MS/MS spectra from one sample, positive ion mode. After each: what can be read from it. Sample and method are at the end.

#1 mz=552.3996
552.4033; 100 C28H59NO7P+ (precursor) / 184.0714; 68 / 104.1071; 61 C5H14NO+ / 124.9987; 18 C2H6O4P+ / 258.1126; 14 / 550.3860; 14 / 169.9535; 13 / 242.2885; 13 / 466.9982; 12 / 163.0156; 11 C5H8O4P+ / 369.3319; 11 / 534.3843; 11 / 147.0711; 10 / 253.0784; 10 / 461.7797; 9 / 538.3178; 9 / 252.8420; 8 / 124.9308; 8 / 182.9124; 8 / 97.1011; 8 C7H13+ / 336.1743; 8 / 393.2289; 8 / 529.9901; 8 / 140.0741; 7 / 372.9590; 7 / 395.1118; 7 / 534.3411; 7 / 219.1142; 7 C10H20O3P+
What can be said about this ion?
[M+H]+ of LPC 20:0, C28H58NO7P (rule-based lipid annotation). Retention 6.0 min.

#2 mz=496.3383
496.3396; 100 C24H51NO7P+ (precursor) / 184.0738; 61 C5H15NO4P+ / 104.1070; 28 C5H14NO+ / 494.3583; 18 / 323.3548; 7 / 322.3504; 7 / 313.2765; 6 / 155.0070; 5 / 125.0003; 5 C2H6O4P+ / 478.3286; 4 C24H49NO6P+ (loss of H2O) / 476.3448; 4 / 340.3824; 3 / 494.2353; 3 / 191.0835; 3 C8H16O3P+ / 354.3109; 3 / 341.3064; 3 C21H41O3+ / 185.0779; 3 / 327.2955; 3 / 111.1154; 3 / 86.0944; 3 / 481.3456; 3 / 173.0121; 2 / 353.2946; 2 / 124.1170; 2 / 420.3221; 2 / 479.3163; 2 / 105.1032; 2 / 324.3656; 2
Annotation?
Level 3: LPC 16:0 | C24H50NO7P | [M+H]+. Retention 6.0 min.

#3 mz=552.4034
184.0720; 100 C5H15NO4P+ / 552.4056; 44 C28H59NO7P+ (precursor) / 104.1080; 40 C5H14NO+ / 534.3908; 16 C28H57NO6P+ (loss of H2O) / 393.2407; 11 C19H38O6P+ / 258.1100; 10 C8H21NO6P+ / 183.1624; 10 / 498.2733; 10 / 239.2399; 10 / 369.3150; 9 C26H41O+ / 417.1627; 9 / 264.2664; 8 / 147.0131; 8 / 142.0232; 7 / 179.1092; 7 / 209.0832; 7 / 325.1263; 7 / 185.0597; 7 C12H9O2+ / 549.7668; 7 / 111.1154; 7 / 528.7896; 7 / 550.5089; 7 / 187.1482; 6 C14H19+ / 308.2166; 6 / 463.2445; 6 / 106.0508; 6 C3H8NO3+ / 173.0015; 6 / 256.8985; 6
Identity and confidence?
LPC 20:0, C28H58NO7P, [M+H]+; lysophosphatidylcholine by its class-specific fragments. Retention 6.0 min.

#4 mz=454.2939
313.2750; 100 C19H37O3+ / 454.2916; 40 C21H45NO7P+ (precursor) / 282.2766; 23 / 121.1029; 17 / 393.2403; 14 C19H38O6P+ (loss of C2H7NO) / 314.2937; 13 / 249.0282; 10 / 436.2778; 9 / 180.0856; 9 / 257.1920; 9 C18H25O+ / 403.0184; 8 / 252.1000; 8 C9H19NO5P+ / 176.0407; 7 / 109.0988; 7 / 413.1383; 7 / 369.3617; 7 / 98.9840; 6 H4O4P+ / 208.2016; 6 / 229.0950; 6 / 414.0847; 6 / 439.7999; 6 / 111.1166; 6 C8H15+ / 328.0433; 6 / 313.9965; 6 / 204.9998; 5 / 280.2654; 5 C18H34NO+ / 313.2098; 5 / 362.2428; 5 C18H37NO4P+ (loss of C3H8O3)
Annotation?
LPE 16:0, C21H44NO7P, [M+H]+; lysophosphatidylethanolamine by its class-specific fragments. Retention 5.9 min.

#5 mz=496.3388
496.3424; 100 C24H51NO7P+ (precursor) / 184.0728; 65 C5H15NO4P+ / 494.3622; 30 / 104.1061; 21 C5H14NO+ / 322.3488; 8 C22H44N+ / 437.2070; 5 / 478.3348; 5 / 323.3505; 4 / 229.0475; 4 C6H14O7P+ / 340.3579; 4 C22H46NO+ / 155.0083; 3 / 258.1152; 3 / 124.9954; 3 / 313.2747; 3 C19H37O3+ / 327.2934; 3 / 185.1626; 3 / 306.8047; 3 / 494.2516; 3 / 185.1313; 3 C14H17+ / 186.0717; 3 / 142.0316; 2 / 312.0068; 2 / 353.3054; 2 / 247.0656; 2 / 270.1416; 2 / 339.2960; 2 / 337.8600; 2 / 86.0990; 2
Identity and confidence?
[M+H]+ of LPC 16:0, C24H50NO7P (rule-based lipid annotation). Retention 6.0 min.

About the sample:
MS platform: impact
Study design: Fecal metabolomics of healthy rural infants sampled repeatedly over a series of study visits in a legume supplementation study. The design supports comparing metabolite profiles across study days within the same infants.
Run type: blank
Method: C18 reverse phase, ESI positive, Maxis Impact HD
Project: Malawi Legume Study
Tags: Stool, metabolomics
MassIVE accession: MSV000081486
